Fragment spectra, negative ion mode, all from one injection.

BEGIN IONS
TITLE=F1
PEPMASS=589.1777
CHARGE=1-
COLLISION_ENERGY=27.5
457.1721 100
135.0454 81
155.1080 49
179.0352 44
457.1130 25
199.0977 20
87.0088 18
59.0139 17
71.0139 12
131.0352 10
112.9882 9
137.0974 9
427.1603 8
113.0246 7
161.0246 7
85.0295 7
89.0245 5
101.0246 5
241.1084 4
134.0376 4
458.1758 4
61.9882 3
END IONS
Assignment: Tentative composition C25H33O16-. Confidence 0.90.
Peak formulas, by exact mass: 59.0139: C2H3O2- | 71.0139: C3H3O2- | 85.0295: C4H5O2- | 87.0088: C3H3O3- | 89.0245: C3H5O3- | 101.0246: C4H5O3- | 112.9882: C4HO4- | 113.0246: C5H5O3- | 131.0352: C5H7O4- | 135.0454: C8H7O2- | 137.0974: C9H13O- | 155.1080: C9H15O2- | 161.0246: C9H5O3- | 179.0352: C9H7O4- | 199.0977: C10H15O4- | 241.1084: C12H17O5- | 427.1603: C20H27O10- | 457.1130: C23H21O10- | 457.1721: C21H29O11-

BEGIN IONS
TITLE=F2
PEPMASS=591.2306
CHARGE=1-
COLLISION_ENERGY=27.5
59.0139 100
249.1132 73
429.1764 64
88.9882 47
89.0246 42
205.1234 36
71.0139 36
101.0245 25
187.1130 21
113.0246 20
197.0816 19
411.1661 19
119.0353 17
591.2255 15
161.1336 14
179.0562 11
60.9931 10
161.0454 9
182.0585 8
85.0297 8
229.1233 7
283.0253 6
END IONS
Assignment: Likely formula C26H40O15 ([M-H]-, ion C26H39O15-). Confidence 0.97.
Peak formulas, by exact mass: 59.0139: C2H3O2- | 60.9931: CHO3- | 71.0139: C3H3O2- | 85.0297: C4H5O2- | 88.9882: C2HO4- | 89.0246: C3H5O3- | 101.0245: C4H5O3- | 113.0246: C5H5O3- | 119.0353: C4H7O4- | 161.0454: C6H9O5- | 161.1336: C12H17- | 179.0562: C6H11O6- | 187.1130: C13H15O- | 197.0816: C10H13O4- | 205.1234: C13H17O2- | 229.1233: C15H17O2- | 249.1132: C14H17O4- | 411.1661: C20H27O9- | 429.1764: C20H29O10- | 591.2255: C26H39O15- precursor

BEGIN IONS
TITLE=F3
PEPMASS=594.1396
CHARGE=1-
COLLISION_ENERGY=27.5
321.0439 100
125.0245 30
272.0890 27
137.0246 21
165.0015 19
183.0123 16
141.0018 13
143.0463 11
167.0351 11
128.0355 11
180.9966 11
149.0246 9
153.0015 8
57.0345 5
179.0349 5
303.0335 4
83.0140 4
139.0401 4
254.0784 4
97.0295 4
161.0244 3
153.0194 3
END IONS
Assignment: Composition C25H28N3O12S-; not identified further. Class: Carboxylic acids and derivatives. Confidence 0.99.
Peak formulas, by exact mass: 57.0345: C3H5O- | 83.0140: C4H3O2- | 125.0245: C6H5O3- | 128.0355: C5H6NO3- | 137.0246: C7H5O3- | 141.0018: C6H5O2S- | 143.0463: C5H7N2O3- | 149.0246: C8H5O3- | 153.0015: C7H5O2S- | 165.0015: C8H5O2S- | 167.0351: C8H7O4- | 179.0349: C9H7O4- | 180.9966: C8H5O3S- | 183.0123: C8H7O3S- | 272.0890: C10H14N3O6- | 321.0439: C15H13O6S-

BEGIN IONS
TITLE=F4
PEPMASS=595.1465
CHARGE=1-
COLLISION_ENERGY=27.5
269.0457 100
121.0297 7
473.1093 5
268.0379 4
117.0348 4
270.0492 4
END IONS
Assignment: Likely formula C30H28O13 ([M-H]-, ion C30H27O13-). Confidence 0.95.
Peak formulas, by exact mass: 121.0297: C7H5O2- | 269.0457: C15H9O5- | 473.1093: C23H21O11-

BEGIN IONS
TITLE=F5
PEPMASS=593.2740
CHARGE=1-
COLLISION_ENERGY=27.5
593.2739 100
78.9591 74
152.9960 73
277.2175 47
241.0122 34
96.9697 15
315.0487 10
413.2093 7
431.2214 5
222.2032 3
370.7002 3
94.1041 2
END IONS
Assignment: LPI 18:3, C27H47O12P, [M-H]-; lysophosphatidylinositol by its class-specific fragments.
Peak formulas, by exact mass: 78.9591: O3P- | 96.9697: H2O4P- | 152.9960: C3H6O5P- | 241.0122: C6H10O8P- | 277.2175: C18H29O2- | 315.0487: C9H16O10P- | 413.2093: C21H34O6P- | 431.2214: C21H36O7P- | 593.2739: C27H46O12P- precursor

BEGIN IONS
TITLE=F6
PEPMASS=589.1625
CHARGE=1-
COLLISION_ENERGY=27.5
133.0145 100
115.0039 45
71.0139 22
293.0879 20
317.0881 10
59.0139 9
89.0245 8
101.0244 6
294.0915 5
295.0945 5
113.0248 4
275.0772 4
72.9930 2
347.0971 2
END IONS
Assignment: Formula only (level 4): ion C21H33O19-; adduct uncertain.
Peak formulas, by exact mass: 59.0139: C2H3O2- | 71.0139: C3H3O2- | 89.0245: C3H5O3- | 101.0244: C4H5O3- | 115.0039: C4H3O4- | 133.0145: C4H5O5- | 293.0879: C11H17O9- | 317.0881: C13H17O9-

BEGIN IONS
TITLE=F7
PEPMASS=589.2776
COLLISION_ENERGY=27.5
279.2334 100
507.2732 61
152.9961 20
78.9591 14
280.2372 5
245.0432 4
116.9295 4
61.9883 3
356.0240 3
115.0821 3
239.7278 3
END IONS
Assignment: Unknown.

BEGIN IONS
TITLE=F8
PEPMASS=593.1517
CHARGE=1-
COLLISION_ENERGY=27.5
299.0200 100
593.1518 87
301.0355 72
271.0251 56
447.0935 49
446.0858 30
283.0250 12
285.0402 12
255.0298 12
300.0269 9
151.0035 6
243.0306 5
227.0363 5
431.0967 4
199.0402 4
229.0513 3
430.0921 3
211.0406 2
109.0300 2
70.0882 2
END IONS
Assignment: Quercetin-3,7-O-alpha-L-dirhamnopyranoside, C27H30O15, [M-H]-, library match (level 2). SMILES CC1OC(Oc2cc(O)c3c(=O)c(OC4OC(C)C(O)C(O)C4O)c(-c4ccc(O)c(O)c4)oc3c2)C(O)C(O)C1O Stereochemistry is not determined. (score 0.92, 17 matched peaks).
Peak formulas, by exact mass: 227.0363: C13H7O4- | 229.0513: C13H9O4- | 243.0306: C13H7O5- | 285.0402: C15H9O6- | 301.0355: C15H9O7- | 446.0858: C21H18O11-• | 447.0935: C21H19O11- | 593.1518: C27H29O15- precursor

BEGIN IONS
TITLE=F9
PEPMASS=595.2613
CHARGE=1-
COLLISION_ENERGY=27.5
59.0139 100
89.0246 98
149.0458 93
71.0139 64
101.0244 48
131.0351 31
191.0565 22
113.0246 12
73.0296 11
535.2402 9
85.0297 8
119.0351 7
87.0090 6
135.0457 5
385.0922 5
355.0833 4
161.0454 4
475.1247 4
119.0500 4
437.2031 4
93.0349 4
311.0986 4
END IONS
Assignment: Composition C26H43O15-; not identified further. Confidence 0.99.
Peak formulas, by exact mass: 59.0139: C2H3O2- | 71.0139: C3H3O2- | 73.0296: C3H5O2- | 85.0297: C4H5O2- | 87.0090: C3H3O3- | 89.0246: C3H5O3- | 101.0244: C4H5O3- | 113.0246: C5H5O3- | 119.0351: C4H7O4- | 131.0351: C5H7O4- | 135.0457: C8H7O2- | 149.0458: C5H9O5- | 161.0454: C6H9O5- | 191.0565: C7H11O6- | 535.2402: C24H39O13- loss of C2H4O2

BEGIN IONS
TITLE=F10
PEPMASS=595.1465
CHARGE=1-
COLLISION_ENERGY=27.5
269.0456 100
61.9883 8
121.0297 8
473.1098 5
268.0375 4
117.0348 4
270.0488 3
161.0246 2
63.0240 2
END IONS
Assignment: Likely formula C30H28O13 ([M-H]-, ion C30H27O13-). Class: Flavonoids. Confidence 0.95.
Peak formulas, by exact mass: 121.0297: C7H5O2- | 269.0456: C15H9O5- | 473.1098: C23H21O11-

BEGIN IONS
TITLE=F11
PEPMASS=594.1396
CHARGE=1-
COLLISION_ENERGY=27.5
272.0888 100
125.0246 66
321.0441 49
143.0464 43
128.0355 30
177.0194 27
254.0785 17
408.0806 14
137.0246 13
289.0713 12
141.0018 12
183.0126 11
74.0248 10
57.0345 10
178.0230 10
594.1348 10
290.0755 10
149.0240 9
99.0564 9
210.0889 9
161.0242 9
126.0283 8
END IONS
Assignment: Composition C25H28N3O12S-; not identified further. Class: Carboxylic acids and derivatives. Confidence 0.99.
Peak formulas, by exact mass: 57.0345: C3H5O- | 74.0248: C2H4NO2- | 99.0564: C4H7N2O- | 125.0246: C6H5O3- | 128.0355: C5H6NO3- | 137.0246: C7H5O3- | 141.0018: C6H5O2S- | 143.0464: C5H7N2O3- | 149.0240: C8H5O3- | 161.0242: C9H5O3- | 177.0194: C9H5O4- | 183.0126: C8H7O3S- | 210.0889: C9H12N3O3- | 254.0785: C10H12N3O5- | 272.0888: C10H14N3O6- | 290.0755: C17H12N3S- | 321.0441: C15H13O6S- | 594.1348: C25H28N3O12S- precursor

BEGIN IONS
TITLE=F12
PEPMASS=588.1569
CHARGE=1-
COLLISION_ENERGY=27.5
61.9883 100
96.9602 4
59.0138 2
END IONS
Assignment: Precursor ion composition C24H30NO16-; no structure assigned.

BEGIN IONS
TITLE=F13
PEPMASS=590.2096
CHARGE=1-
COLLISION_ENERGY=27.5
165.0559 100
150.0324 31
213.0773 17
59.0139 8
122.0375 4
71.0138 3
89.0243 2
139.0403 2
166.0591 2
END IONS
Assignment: Tentative composition C25H36NO15-. Confidence 0.51.
Peak formulas, by exact mass: 59.0139: C2H3O2- | 150.0324: C8H6O3-• | 165.0559: C9H9O3- | 213.0773: C10H13O5-

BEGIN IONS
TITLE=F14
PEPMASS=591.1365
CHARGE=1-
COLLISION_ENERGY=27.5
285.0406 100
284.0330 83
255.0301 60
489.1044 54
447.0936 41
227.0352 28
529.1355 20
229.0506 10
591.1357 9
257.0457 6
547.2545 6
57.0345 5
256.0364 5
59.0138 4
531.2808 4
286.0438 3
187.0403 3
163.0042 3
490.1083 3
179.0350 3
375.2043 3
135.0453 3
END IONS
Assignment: Level 3: C27H28O15 | [M-H]- | CC(O)(CC(=O)O)CC(=O)OCC1OC(Oc2c(-c3ccc(O)cc3)oc3cc(O)cc(O)c3c2=O)C(O)C(O)C1O or isomer. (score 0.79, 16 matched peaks).
Peak formulas, by exact mass: 57.0345: C3H5O- | 227.0352: C13H7O4- | 229.0506: C13H9O4- | 257.0457: C14H9O5- | 284.0330: C15H8O6-• | 285.0406: C15H9O6- | 447.0936: C21H19O11- | 489.1044: C23H21O12- | 591.1357: C27H27O15- precursor

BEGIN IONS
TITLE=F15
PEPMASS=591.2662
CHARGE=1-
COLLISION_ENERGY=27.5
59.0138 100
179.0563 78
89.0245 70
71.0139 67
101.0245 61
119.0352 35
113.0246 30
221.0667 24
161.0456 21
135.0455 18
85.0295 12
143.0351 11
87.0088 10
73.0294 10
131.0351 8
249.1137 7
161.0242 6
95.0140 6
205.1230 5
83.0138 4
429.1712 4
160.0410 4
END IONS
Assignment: Composition C27H43O14-; not identified further. Confidence 1.00.
Peak formulas, by exact mass: 59.0138: C2H3O2- | 71.0139: C3H3O2- | 73.0294: C3H5O2- | 83.0138: C4H3O2- | 85.0295: C4H5O2- | 87.0088: C3H3O3- | 89.0245: C3H5O3- | 95.0140: C5H3O2- | 101.0245: C4H5O3- | 113.0246: C5H5O3- | 119.0352: C4H7O4- | 131.0351: C5H7O4- | 135.0455: C8H7O2- | 143.0351: C6H7O4- | 161.0242: C9H5O3- | 161.0456: C6H9O5- | 179.0563: C6H11O6- | 205.1230: C13H17O2- | 221.0667: C8H13O7- | 249.1137: C14H17O4-

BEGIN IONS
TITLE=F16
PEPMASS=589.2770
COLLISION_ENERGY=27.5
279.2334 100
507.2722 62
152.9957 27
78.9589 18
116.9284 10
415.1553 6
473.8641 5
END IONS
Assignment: Unknown.

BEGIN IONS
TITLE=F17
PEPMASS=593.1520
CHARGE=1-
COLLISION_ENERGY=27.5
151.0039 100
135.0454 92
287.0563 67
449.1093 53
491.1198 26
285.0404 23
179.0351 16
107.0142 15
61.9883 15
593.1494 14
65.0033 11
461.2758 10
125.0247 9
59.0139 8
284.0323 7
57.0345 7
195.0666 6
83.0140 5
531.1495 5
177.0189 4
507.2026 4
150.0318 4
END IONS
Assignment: Composition C27H29O15-; not identified further. Confidence 1.00.
Peak formulas, by exact mass: 57.0345: C3H5O- | 59.0139: C2H3O2- | 65.0033: C4HO- | 83.0140: C4H3O2- | 125.0247: C6H5O3- | 135.0454: C8H7O2- | 177.0189: C9H5O4- | 179.0351: C9H7O4- | 195.0666: C10H11O4- | 285.0404: C15H9O6- | 287.0563: C15H11O6- | 449.1093: C21H21O11- | 491.1198: C23H23O12- | 531.1495: C26H27O12- loss of CH2O3 | 593.1494: C27H29O15- precursor

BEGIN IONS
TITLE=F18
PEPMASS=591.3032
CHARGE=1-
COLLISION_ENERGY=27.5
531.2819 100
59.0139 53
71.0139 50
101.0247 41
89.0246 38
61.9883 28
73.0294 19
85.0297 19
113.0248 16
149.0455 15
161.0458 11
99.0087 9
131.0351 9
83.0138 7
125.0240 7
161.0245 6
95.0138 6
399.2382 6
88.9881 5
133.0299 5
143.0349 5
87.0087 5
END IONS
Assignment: Composition C28H47O13-; not identified further. Confidence 0.99.
Peak formulas, by exact mass: 59.0139: C2H3O2- | 71.0139: C3H3O2- | 73.0294: C3H5O2- | 83.0138: C4H3O2- | 85.0297: C4H5O2- | 87.0087: C3H3O3- | 88.9881: C2HO4- | 89.0246: C3H5O3- | 95.0138: C5H3O2- | 99.0087: C4H3O3- | 101.0247: C4H5O3- | 113.0248: C5H5O3- | 125.0240: C6H5O3- | 131.0351: C5H7O4- | 133.0299: C8H5O2- | 143.0349: C6H7O4- | 149.0455: C5H9O5- | 161.0245: C9H5O3- | 161.0458: C6H9O5- | 399.2382: C21H35O7- | 531.2819: C26H43O11- loss of C2H4O2

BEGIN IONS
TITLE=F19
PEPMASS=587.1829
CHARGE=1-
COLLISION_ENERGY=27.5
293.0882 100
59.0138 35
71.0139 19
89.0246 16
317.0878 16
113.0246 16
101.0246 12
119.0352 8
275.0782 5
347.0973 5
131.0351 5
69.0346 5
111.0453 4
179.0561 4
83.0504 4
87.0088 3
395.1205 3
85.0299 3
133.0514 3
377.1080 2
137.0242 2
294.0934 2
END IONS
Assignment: Tentative composition C22H35O18-. Confidence 0.61.
Peak formulas, by exact mass: 59.0138: C2H3O2- | 69.0346: C4H5O- | 71.0139: C3H3O2- | 89.0246: C3H5O3- | 101.0246: C4H5O3- | 111.0453: C6H7O2- | 113.0246: C5H5O3- | 119.0352: C4H7O4- | 131.0351: C5H7O4- | 179.0561: C6H11O6- | 275.0782: C11H15O8- | 293.0882: C11H17O9- | 317.0878: C13H17O9- | 347.0973: C14H19O10-

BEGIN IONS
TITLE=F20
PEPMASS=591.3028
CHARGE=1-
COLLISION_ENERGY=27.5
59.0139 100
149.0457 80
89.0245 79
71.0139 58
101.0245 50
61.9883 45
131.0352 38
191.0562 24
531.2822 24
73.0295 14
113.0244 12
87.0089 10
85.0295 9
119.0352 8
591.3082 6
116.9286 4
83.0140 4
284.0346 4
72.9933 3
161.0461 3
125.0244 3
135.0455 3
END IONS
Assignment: Composition C28H47O13-; not identified further. Confidence 0.99.
Peak formulas, by exact mass: 59.0139: C2H3O2- | 71.0139: C3H3O2- | 73.0295: C3H5O2- | 85.0295: C4H5O2- | 87.0089: C3H3O3- | 89.0245: C3H5O3- | 101.0245: C4H5O3- | 113.0244: C5H5O3- | 119.0352: C4H7O4- | 131.0352: C5H7O4- | 149.0457: C5H9O5- | 191.0562: C7H11O6- | 531.2822: C26H43O11- loss of C2H4O2 | 591.3082: C28H47O13- precursor

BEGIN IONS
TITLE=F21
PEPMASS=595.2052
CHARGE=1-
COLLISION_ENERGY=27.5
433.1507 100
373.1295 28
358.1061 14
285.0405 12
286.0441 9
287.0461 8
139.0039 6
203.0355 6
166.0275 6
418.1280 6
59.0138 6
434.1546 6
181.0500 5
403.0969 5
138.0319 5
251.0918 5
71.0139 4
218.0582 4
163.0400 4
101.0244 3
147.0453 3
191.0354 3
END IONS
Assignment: Likely formula C28H36O14 ([M-H]-, ion C28H35O14-). Confidence 0.96.
Possible structures for C28H36O14 [M-H]- (probability): COc1cc(C2OC(OC3OC(CO)C(O)C(O)C3O)C3C(c4cc(OC)c(O)c(OC)c4)OCC23)cc(OC)c1O (in silico), p=0.06 | COc1cc(C(=O)C2COC(c3cc(OC)c(O)c(OC)c3)C2COC2OC(CO)C(O)C(O)C2O)cc(OC)c1O, p=0.05 | other, p=0.89
Peak formulas, by exact mass: 59.0138: C2H3O2- | 71.0139: C3H3O2- | 181.0500: C9H9O4- | 203.0355: C11H7O4- | 251.0918: C13H15O5- | 285.0405: C15H9O6- | 358.1061: C19H18O7-• | 373.1295: C20H21O7- | 433.1507: C22H25O9-

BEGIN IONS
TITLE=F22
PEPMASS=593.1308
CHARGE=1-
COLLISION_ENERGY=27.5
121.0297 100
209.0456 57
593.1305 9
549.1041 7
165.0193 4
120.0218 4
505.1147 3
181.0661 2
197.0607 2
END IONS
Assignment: Likely formula C30H26O13 ([M-H]-, ion C30H25O13-). Confidence 0.93.
Possible structures for C30H26O13 [M-H]- (probability): O=C(O)c1ccc(C(=O)OCCOC(=O)c2ccc(C(=O)OCCOC(=O)c3ccc(C(=O)OCCO)cc3)cc2)cc1, p=0.29 | other, p=0.71
Peak formulas, by exact mass: 121.0297: C7H5O2- | 165.0193: C8H5O4- | 209.0456: C10H9O5- | 549.1041: C28H21O12- loss of C2H4O | 593.1305: C30H25O13- precursor

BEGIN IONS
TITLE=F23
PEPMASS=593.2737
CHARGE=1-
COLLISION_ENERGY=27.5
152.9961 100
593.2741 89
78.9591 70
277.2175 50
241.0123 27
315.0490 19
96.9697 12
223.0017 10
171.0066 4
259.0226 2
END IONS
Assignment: LPI 18:3, C27H47O12P, [M-H]-; lysophosphatidylinositol by its class-specific fragments.
Peak formulas, by exact mass: 78.9591: O3P- | 96.9697: H2O4P- | 152.9961: C3H6O5P- | 171.0066: C3H8O6P- | 223.0017: C6H8O7P- | 241.0123: C6H10O8P- | 277.2175: C18H29O2- | 315.0490: C9H16O10P- | 593.2741: C27H46O12P- precursor

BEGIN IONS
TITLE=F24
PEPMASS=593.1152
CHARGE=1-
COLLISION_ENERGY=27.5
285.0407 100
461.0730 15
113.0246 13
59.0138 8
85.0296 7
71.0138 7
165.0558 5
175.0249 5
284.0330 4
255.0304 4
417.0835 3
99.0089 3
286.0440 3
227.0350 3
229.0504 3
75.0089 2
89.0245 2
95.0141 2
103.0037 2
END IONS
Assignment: Likely formula C26H26O16 ([M-H]-, ion C26H25O16-). Confidence 0.99.
Peak formulas, by exact mass: 59.0138: C2H3O2- | 71.0138: C3H3O2- | 85.0296: C4H5O2- | 113.0246: C5H5O3- | 165.0558: C9H9O3- | 175.0249: C6H7O6- | 285.0407: C15H9O6- | 461.0730: C21H17O12-

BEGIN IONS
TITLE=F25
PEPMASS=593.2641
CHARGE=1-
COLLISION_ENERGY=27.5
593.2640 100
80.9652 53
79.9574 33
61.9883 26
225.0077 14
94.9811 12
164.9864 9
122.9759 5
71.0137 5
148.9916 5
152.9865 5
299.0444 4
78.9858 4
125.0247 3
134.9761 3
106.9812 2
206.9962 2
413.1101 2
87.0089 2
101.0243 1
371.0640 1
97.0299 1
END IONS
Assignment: Composition C27H45O12S-; not identified further. Confidence 0.97.
Peak formulas, by exact mass: 71.0137: C3H3O2- | 78.9858: CH3O2S- | 80.9652: HO3S- | 94.9811: CH3O3S- | 122.9759: C2H3O4S- | 125.0247: C6H5O3- | 134.9761: C3H3O4S- | 148.9916: C4H5O4S- | 152.9865: C3H5O5S- | 164.9864: C4H5O5S- | 225.0077: C6H9O7S- | 299.0444: C9H15O9S- | 593.2640: C27H45O12S- precursor

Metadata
Organism listed for the study: Clematis chinensis
Acquired on: Q Exactive
Project: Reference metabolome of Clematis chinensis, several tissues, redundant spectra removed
